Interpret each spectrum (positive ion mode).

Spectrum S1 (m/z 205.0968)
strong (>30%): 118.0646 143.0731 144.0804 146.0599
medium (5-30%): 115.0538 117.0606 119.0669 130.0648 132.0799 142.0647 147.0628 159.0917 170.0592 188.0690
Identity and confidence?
Tryptophan, C11H12N2O2, [M+H]+, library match (level 2). SMILES NC(Cc1c[nH]c2ccccc12)C(=O)O. (Organoheterocyclic compounds / Indoles and derivatives). Eluted at 94 s.

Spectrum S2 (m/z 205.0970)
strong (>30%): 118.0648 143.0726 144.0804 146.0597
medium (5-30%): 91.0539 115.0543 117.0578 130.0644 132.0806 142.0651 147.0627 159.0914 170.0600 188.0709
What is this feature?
C11H12N2O2, seen as [M+H]+. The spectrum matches Tryptophan, NC(Cc1c[nH]c2ccccc12)C(=O)O (MSI level 2). Class: Organoheterocyclic compounds > Indoles and derivatives. Eluted at 96 s.

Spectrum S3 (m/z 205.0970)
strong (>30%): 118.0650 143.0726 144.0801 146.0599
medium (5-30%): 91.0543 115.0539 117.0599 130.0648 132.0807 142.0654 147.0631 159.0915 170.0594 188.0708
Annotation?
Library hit: Tryptophan; C11H12N2O2; [M+H]+; NC(Cc1c[nH]c2ccccc12)C(=O)O. (Organoheterocyclic compounds / Indoles and derivatives). Eluted at 106 s.

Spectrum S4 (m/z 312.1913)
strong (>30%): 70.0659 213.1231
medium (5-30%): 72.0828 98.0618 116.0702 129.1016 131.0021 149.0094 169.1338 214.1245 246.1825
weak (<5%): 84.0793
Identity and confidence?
[M+H]+ of C15H25N3O4: Val-pro-pro, CC(C)C(N)C(=O)N1CCCC1C(=O)N1CCCC1C(=O)O, or an isomer much like it. Likely class: Polypeptides. Eluted at 109 s.
Possible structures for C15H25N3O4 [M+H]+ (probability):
  0.96 Val-pro-pro, CC(C)C(N)C(=O)N1CCCC1C(=O)N1CCCC1C(=O)O
  0.04 not listed

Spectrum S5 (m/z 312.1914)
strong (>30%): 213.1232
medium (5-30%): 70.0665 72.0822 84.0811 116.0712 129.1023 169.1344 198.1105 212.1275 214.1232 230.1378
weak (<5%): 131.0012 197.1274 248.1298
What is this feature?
[M+H]+ of C15H25N3O4: Val-pro-pro, CC(C)C(N)C(=O)N1CCCC1C(=O)N1CCCC1C(=O)O, or an isomer much like it. Likely class: Polypeptides. Eluted at 132 s.
Possible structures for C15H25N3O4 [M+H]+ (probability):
  0.96 Val-pro-pro, CC(C)C(N)C(=O)N1CCCC1C(=O)N1CCCC1C(=O)O
  0.04 not listed

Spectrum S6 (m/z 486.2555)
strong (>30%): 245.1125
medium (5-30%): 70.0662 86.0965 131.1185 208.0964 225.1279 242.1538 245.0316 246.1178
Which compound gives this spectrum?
Composition C21H36N5O8+; not identified further. Eluted at 133 s.

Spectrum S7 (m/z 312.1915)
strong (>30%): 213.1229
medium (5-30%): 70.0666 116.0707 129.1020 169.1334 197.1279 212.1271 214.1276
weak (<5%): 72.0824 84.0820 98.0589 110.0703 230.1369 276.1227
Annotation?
[M+H]+ of C15H25N3O4: Val-pro-pro, CC(C)C(N)C(=O)N1CCCC1C(=O)N1CCCC1C(=O)O, or an isomer much like it. Likely class: Polypeptides. Eluted at 134 s.
Possible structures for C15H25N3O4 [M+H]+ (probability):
  0.96 Val-pro-pro, CC(C)C(N)C(=O)N1CCCC1C(=O)N1CCCC1C(=O)O
  0.04 not listed

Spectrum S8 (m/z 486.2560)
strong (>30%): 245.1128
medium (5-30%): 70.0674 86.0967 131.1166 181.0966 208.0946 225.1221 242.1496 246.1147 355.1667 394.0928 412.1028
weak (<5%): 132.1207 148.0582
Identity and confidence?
Likely formula C21H35N5O8 ([M+H]+, ion C21H36N5O8+). Eluted at 136 s.
Possible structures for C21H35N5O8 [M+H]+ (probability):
  0.10 CC(C)CC(N)C(=O)NC(CCC(N)=O)C(=O)N1CCCC1C(=O)NC(CCC(=O)O)C(=O)O (in silico)
  0.07 CCC(C)C(N)C(=O)NC(CCC(N)=O)C(=O)N1CCCC1C(=O)NC(CCC(=O)O)C(=O)O (in silico)
  0.83 not listed

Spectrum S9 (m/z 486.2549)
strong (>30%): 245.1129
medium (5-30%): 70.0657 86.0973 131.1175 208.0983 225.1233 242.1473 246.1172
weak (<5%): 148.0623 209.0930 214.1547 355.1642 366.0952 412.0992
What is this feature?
Likely formula C21H35N5O8 ([M+H]+, ion C21H36N5O8+). Eluted at 138 s.
Possible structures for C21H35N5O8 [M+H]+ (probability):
  0.10 CC(C)CC(N)C(=O)NC(CCC(N)=O)C(=O)N1CCCC1C(=O)NC(CCC(=O)O)C(=O)O (in silico)
  0.07 CCC(C)C(N)C(=O)NC(CCC(N)=O)C(=O)N1CCCC1C(=O)NC(CCC(=O)O)C(=O)O (in silico)
  0.83 not listed

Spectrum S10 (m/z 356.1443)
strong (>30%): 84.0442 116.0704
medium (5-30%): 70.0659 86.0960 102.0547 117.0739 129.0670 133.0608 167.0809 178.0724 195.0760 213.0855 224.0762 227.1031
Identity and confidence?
Composition C15H22N3O7+; not identified further. Eluted at 143 s.
Possible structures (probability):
  0.18 Glu-Glu-Pro, NC(CCC(=O)O)C(=O)NC(CCC(=O)O)C(=O)N1CCCC1C(=O)O as [M+H-H2O]+
  0.13 O=C(O)CCC(NC(=O)C1CCC(=O)N1)C(=O)N1CCCC1C(=O)O as [M+H]+ (in silico)
  0.69 not listed

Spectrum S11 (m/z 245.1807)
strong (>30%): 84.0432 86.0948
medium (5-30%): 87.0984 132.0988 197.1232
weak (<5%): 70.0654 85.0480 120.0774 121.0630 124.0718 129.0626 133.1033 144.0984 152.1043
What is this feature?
Not annotated. Eluted at 185 s.

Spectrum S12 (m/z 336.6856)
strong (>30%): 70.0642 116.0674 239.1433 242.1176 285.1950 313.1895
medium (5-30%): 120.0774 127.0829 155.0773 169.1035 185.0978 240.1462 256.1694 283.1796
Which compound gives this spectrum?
No confident match or formula. Eluted at 196 s.

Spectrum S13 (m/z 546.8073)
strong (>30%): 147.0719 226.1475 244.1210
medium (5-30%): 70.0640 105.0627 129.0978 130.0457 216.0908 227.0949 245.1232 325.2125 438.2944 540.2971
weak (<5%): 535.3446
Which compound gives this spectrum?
Unknown. Eluted at 201 s.

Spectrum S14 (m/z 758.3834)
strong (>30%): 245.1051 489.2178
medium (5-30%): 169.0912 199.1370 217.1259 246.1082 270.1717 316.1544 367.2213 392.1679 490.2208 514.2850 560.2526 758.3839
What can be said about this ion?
Formula C41H49F2N7O5 ([M+H]+), rings plus double bonds: 20. No structure assigned. Eluted at 219 s.

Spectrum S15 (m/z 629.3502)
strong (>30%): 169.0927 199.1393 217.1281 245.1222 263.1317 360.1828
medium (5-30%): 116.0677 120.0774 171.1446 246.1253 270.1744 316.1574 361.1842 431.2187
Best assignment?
Not annotated. Eluted at 229 s.

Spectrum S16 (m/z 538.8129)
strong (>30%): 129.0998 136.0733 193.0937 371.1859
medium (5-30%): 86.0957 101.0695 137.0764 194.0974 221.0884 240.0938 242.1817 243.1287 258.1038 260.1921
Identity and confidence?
No confident match or formula. Eluted at 265 s.

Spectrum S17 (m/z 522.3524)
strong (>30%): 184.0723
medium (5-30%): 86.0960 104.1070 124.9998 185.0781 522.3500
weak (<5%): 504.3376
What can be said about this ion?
Fragments are those of a lysophosphatidylcholine. Mass fits LPC 18:1, C26H52NO7P, as [M+H]+. Eluted at 412 s.

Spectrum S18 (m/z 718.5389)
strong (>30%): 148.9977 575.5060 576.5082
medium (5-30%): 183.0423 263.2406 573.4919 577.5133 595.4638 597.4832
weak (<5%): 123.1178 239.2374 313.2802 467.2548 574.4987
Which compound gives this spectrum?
Composition C39H77NO8P+; not identified further. Likely class: Glycerophospholipids. Eluted at 590 s.

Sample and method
Source given for the study: food metagenome
MS platform: maXis
Preparation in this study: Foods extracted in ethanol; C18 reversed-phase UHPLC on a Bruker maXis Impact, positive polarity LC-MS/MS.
Study design: Untargeted LC-MS/MS metabolomics of simple and complex foods extracted in ethanol, part of a global food survey (plate 1). Samples were run at different dilutions alongside solvent blanks and standard mixes.
Extract: ethanol
Dose: 10x dilution
Method: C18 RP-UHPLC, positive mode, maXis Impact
Material: food
Data set: FOOD Project - Plate 1
Tags: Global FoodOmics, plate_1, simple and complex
